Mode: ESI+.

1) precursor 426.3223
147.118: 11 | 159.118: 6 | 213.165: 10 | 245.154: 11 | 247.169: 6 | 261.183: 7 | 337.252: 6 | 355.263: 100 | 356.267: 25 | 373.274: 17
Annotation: Assigned ions: 373.274 C24H37O3+, 355.263 C24H35O2+. Formula C24H40O5, ion [M+NH4]+. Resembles cholic acid (CC(CCC(=O)O)C1CCC2C3C(O)CC4CC(O)CCC4(C)C3CC(O)C12C) but not peak for peak; possibly an isomer. RT = 5.2 min

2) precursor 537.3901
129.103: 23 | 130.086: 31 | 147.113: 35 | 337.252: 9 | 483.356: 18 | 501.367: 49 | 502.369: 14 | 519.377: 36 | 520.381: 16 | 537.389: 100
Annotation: Peaks explained: 519.377 C30H51N2O5+, 501.367 C30H49N2O4+, 147.113 C6H15N2O2+. Ion C30H53N2O6+, likely [M+H]+ of C30H52N2O6; structure open. Likely class: Steroids and steroid derivatives. RT = 3.9 min

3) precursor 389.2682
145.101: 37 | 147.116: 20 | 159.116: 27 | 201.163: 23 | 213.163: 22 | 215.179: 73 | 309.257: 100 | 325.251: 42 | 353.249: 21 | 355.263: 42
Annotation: Level 3: related to the [M+H-H2O]+ ion of 12-Ketolithocholic acid, CC(CCC(=O)O)C1CCC2C3CCC4CC(O)CCC4(C)C3CC(=O)C12C, with +O (+15.9949 Da). Ion formula C24H37O4+. Likely change: an extra oxygen (hydroxylated or oxidized form). The scaffold is a hypothesis. RT = 5.6 min

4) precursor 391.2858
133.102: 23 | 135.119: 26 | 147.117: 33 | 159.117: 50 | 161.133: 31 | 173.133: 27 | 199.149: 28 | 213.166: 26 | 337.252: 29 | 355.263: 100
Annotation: Composition C24H39O4+; not identified further. RT = 4.8 min

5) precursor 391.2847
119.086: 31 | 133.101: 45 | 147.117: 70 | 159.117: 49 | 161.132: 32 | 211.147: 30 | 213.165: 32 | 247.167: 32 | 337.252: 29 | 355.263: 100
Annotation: Main product ions: 355.263 C24H35O2+, 161.132 C12H17+, 159.117 C12H15+, 147.117 C11H15+, 133.101 C10H13+, 119.086 C9H11+. Composition C24H39O4+; not identified further. RT = 4.7 min

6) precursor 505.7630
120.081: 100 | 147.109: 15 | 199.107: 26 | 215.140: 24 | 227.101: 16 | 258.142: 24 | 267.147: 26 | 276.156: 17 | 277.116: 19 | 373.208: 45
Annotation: Unknown. RT = 3.4 min

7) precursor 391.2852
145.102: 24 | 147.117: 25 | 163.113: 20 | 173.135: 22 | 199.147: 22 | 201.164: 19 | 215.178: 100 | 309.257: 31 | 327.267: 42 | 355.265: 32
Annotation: Composition C24H39O4+; not identified further. Likely class: Steroids and steroid derivatives. Possibly formed in the source. RT = 5.4 min

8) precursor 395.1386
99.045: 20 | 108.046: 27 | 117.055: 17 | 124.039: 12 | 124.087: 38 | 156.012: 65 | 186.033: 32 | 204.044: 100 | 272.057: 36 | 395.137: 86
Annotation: Ion C17H23N4O5S+, likely [M+H]+ of C17H22N4O5S; structure open. Likely class: Benzene and substituted derivatives. RT = 2.7 min.
Structure candidates for C17H22N4O5S [M+H]+, most likely first: Cc1cc(C)nc(NS(=O)(=O)c2ccc(NC3CC(O)C(CO)O3)cc2)n1 (in silico) (0.17) | none of these (0.83)

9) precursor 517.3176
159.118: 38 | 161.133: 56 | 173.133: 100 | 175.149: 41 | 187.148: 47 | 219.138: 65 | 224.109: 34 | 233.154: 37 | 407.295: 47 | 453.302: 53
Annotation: Ion C30H45O7+, likely [M+H]+ of C30H44O7; structure open. RT = 5.1 min

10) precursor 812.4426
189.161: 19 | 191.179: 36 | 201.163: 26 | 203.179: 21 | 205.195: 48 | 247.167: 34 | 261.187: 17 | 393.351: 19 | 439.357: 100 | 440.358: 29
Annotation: Ion C41H66NO15+, likely [M+NH4]+ of C41H62O15; structure open. Likely class: Prenol lipids. RT = 6.1 min.
Structure candidates for C41H62O15 [M+NH4]+, most likely first: Betavulgaroside IV, CC1(C)CCC2(C(=O)O)CCC3(C)C(=CCC4C5(C)CCC(OC6OC(C(=O)O)C(O)C(OC(OCC(=O)O)C(O)C(=O)O)C6O)C(C)(C)C5CCC43C)C2C1 (0.48) | CC1C(OC2OC(C(=O)O)C(O)C(O)C2OC2OC(C(=O)O)C(O)C(O)C2O)CCC2(C)C1CCC1(C)C2CC=C2C3CC(C)(C(=O)O)CCC3(C)CCC21C (0.09) | none of these (0.43)

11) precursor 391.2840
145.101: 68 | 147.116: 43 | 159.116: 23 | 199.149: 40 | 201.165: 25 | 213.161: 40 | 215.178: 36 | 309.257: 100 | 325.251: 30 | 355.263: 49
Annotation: Level 3: C24H38O4 | [M+H]+ | 12-Ketolithocholic acid or isomer | CC(CCC(=O)O)C1CCC2C3CCC4CC(O)CCC4(C)C3CC(=O)C12C. RT = 5.7 min

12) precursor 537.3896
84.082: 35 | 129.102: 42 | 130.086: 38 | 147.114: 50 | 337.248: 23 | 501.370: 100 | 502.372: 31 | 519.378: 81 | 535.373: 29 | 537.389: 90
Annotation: Assigned ions: 519.378 C30H51N2O5+, 501.370 C30H49N2O4+, 337.248 C19H33N2O3+, 147.114 C6H15N2O2+, 130.086 C6H12NO2+, 129.102 C6H13N2O+. Ion C30H53N2O6+, likely [M+H]+ of C30H52N2O6; structure open. Likely class: Steroids and steroid derivatives. RT = 4.0 min

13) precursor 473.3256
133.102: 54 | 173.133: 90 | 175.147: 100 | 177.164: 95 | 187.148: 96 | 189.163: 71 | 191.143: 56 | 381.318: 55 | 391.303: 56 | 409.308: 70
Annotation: Level 3: related to the [M+H]+ ion of Platanic acid, CC(=O)C1CCC2(C(=O)O)CCC3(C)C(CCC4C5(C)CCC(O)C(C)(C)C5CCC43C)C12, with +O -H2 (+13.9793 Da). So [M+H]+ of C29H44O5. The scaffold is a hypothesis. RT = 6.1 min

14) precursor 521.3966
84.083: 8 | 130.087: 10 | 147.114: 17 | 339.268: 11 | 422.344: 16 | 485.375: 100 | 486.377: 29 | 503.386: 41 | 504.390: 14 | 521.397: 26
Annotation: [M+H]+ of C30H52N2O5: Lys-DCA, CC(CCC(=O)NC(CCCCN)C(=O)O)C1CCC2C3CCC4CC(O)CCC4(C)C3CC(O)C12C, or an isomer much like it. Likely class: Steroids and steroid derivatives. RT = 4.9 min.
Structure candidates for C30H52N2O5 [M+H]+, most likely first: Lys-DCA, CC(CCC(=O)NC(CCCCN)C(=O)O)C1CCC2C3CCC4CC(O)CCC4(C)C3CC(O)C12C (0.15) | CC(CCC(=O)NCCCCC(N)C(=O)O)C1CCC2C3CCC4CC(O)CCC4(C)C3CC(O)C12C (0.03) | none of these (0.82)

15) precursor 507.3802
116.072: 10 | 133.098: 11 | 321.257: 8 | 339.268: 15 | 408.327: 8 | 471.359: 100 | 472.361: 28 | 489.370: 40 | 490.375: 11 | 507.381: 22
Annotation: Fragments: 489.370 C29H49N2O4+, 471.359 C29H47N2O3+, 408.327 C28H42NO+, 133.098 C5H13N2O2+. Ion C29H51N2O5+, likely [M+H]+ of C29H50N2O5; structure open. RT = 4.8 min.
Structure candidates for C29H50N2O5 [M+H]+, most likely first: CC(CCC(=O)NCCCC(N)C(=O)O)C1CCC2C3CC(O)C4CC(O)CCC4(C)C3CCC12C (in silico) (0.05) | Ornithine-DCA, CC(CCC(=O)NC(CCCN)C(=O)O)C1CCC2C3CCC4CC(O)CCC4(C)C3CC(O)C12C (in silico) (0.03) | CC(CCC(=O)NCCCC(N)C(=O)O)C1CCC2C3CCC4CC(O)CCC4(C)C3CC(O)C12C (in silico) (0.03) | none of these (0.89)

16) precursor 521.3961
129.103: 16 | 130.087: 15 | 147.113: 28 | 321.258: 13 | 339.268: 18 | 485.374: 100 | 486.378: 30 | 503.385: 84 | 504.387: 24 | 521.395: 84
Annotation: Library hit: Lys-DCA; C30H52N2O5; [M+H]+; CC(CCC(=O)NC(CCCCN)C(=O)O)C1CCC2C3CCC4CC(O)CCC4(C)C3CC(O)C12C. RT = 4.7 min

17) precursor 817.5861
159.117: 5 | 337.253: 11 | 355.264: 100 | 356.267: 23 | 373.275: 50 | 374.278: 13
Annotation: Composition C48H81O10+; not identified further. RT = 4.8 min.
Structure candidates for C24H40O5 [2M+H]+, most likely first: cholic acid, CC(CCC(=O)O)C1CCC2C3C(O)CC4CC(O)CCC4(C)C3CC(O)C12C (0.30) | none of these (0.70)

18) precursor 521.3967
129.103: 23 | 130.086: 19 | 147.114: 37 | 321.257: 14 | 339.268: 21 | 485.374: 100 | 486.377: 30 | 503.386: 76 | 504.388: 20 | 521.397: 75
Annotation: Main product ions: 503.386 C30H51N2O4+, 485.374 C30H49N2O3+, 147.114 C6H15N2O2+. Putatively Lys-DCA (C30H52N2O5, [M+H]+): CC(CCC(=O)NC(CCCCN)C(=O)O)C1CCC2C3CCC4CC(O)CCC4(C)C3CC(O)C12C Could also be Lys-HDCA (CC(CCC(=O)NC(CCCCN)C(=O)O)C1CCC2C3CC(O)C4CC(O)CCC4(C)C3CCC12C). RT = 4.8 min

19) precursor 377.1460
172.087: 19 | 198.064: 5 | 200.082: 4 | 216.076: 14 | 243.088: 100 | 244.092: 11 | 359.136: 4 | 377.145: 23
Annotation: Fragments: 200.082 C11H10N3O+, 172.087 C10H10N3+. C17H20N4O6, seen as [M+H]+. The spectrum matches Riboflavin, Cc1cc2nc3c(O)nc(=O)nc-3n(CC(O)C(O)C(O)CO)c2cc1C (MSI level 2). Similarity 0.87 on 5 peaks. RT = 2.8 min

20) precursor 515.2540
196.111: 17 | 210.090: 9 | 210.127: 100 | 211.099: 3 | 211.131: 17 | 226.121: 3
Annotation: No confident match or formula. RT = 4.3 min

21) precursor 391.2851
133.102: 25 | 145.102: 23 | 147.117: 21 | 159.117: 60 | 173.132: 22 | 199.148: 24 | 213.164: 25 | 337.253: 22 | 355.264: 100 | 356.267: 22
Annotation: Ion C24H39O4+, likely [M+H]+ of C24H38O4; structure open. RT = 5.0 min.
Structure candidates, most likely first: CC(CCC(=O)O)C1CCC2C3CC(=O)C4CC(O)CCC4(C)C3CCC12C as [M+H]+ (0.16) | 3beta,7beta-Dihydroxychol-5-en-24-oic Acid, CC(CCC(=O)O)C1CCC2C3C(O)C=C4CC(O)CCC4(C)C3CCC12C as [M+H]+ (0.06) | Muricholic acid, CC(CCC(=O)O)C1CCC2C3C(O)C(O)C4CC(O)CCC4(C)C3CCC12C as [M+H-H2O]+ (0.04) | 12alpha-hydroxy-3-oxo-5beta-cholan-24-oate, CC(CCC(=O)O)C1CCC2C3CCC4CC(=O)CCC4(C)C3CC(O)C12C as [M+H]+ (0.04) | none of these (0.70)

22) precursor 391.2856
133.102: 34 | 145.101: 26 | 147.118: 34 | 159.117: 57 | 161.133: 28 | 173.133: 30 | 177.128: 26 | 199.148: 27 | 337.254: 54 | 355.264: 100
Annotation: Composition C24H39O4+; not identified further. RT = 4.9 min

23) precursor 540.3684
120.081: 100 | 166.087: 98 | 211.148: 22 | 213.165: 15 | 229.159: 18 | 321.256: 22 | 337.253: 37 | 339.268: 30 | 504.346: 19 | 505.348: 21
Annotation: Peaks explained: 337.253 C24H33O+, 166.087 C9H12NO2+, 120.081 C8H10N+. [M+H]+ of C33H49NO5: Phe-DCA, CC(CCC(=O)NC(Cc1ccccc1)C(=O)O)C1CCC2C3CCC4CC(O)CCC4(C)C3CC(O)C12C, or an isomer much like it. RT = 6.3 min.
Structure candidates for C33H49NO5 [M+H]+, most likely first: Phe-DCA, CC(CCC(=O)NC(Cc1ccccc1)C(=O)O)C1CCC2C3CCC4CC(O)CCC4(C)C3CC(O)C12C (0.35) | Phenylalanine conjugated chenodeoxycholic acid, CC(CCC(=O)NC(Cc1ccccc1)C(=O)O)C1CCC2C3C(O)CC4CC(O)CCC4(C)C3CCC12C (0.09) | none of these (0.56)

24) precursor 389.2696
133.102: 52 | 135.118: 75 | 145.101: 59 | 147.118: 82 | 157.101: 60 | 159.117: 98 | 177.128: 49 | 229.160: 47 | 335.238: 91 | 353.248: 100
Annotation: Composition C24H37O4+; not identified further. RT = 5.0 min

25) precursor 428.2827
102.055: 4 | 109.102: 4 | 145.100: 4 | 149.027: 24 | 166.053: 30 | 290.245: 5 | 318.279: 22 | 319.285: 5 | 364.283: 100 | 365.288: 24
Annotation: Assigned ions: 364.283 C22H38NO3+, 166.053 C5H12NO3S+. Ion C23H42NO4S+, likely [M+H]+ of C23H41NO4S; structure open. RT = 6.7 min

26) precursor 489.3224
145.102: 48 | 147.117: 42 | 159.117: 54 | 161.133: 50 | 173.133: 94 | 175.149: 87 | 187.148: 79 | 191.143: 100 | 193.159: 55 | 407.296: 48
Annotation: Ion C29H45O6+, likely [M+H]+ of C29H44O6; structure open. RT = 5.0 min.
Structure candidates for C29H44O6 [M+H]+, most likely first: CC1(C)CCC2(C(=O)O)CCC3=C(CCC4C3(C)CCC3C4(C)CC(O)C(O)C3(C)C(=O)O)C2C1 (0.16) | none of these (0.84)

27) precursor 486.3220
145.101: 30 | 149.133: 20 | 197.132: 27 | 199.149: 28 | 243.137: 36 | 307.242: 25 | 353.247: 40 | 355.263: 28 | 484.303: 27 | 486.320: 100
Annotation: Main product ions: 355.263 C24H35O2+, 353.247 C24H33O2+, 243.137 C16H19O2+, 199.149 C15H19+, 197.132 C15H17+, 145.101 C11H13+. Best ion formula, uncertain: C29H44NO5+. RT = 4.4 min

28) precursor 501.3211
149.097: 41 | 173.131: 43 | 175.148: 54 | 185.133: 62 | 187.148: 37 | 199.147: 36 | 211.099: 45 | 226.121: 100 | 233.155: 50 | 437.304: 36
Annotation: Fragment formulas: 185.133 C14H17+, 175.148 C13H19+. Composition C30H45O6+; not identified further. RT = 5.7 min

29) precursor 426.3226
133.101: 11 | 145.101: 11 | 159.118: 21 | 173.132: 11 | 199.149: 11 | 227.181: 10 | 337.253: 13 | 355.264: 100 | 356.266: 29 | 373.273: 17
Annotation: [M+NH4]+ of C24H40O5. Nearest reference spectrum cholic acid, CC(CCC(=O)O)C1CCC2C3C(O)CC4CC(O)CCC4(C)C3CC(O)C12C; the fit is partial, so an isomer is as likely. RT = 5.0 min

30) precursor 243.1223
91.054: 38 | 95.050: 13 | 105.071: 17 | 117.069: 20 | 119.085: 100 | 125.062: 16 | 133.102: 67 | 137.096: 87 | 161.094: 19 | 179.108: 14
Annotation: Composition C12H19O5+; not identified further. This ion alone may not settle the call. RT = 3.0 min

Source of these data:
Source: Mus musculus
MS platform: impact
Extract: methanol-water (1:1)
Method: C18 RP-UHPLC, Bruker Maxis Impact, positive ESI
Health: healthy
Material: caecum tissue
Data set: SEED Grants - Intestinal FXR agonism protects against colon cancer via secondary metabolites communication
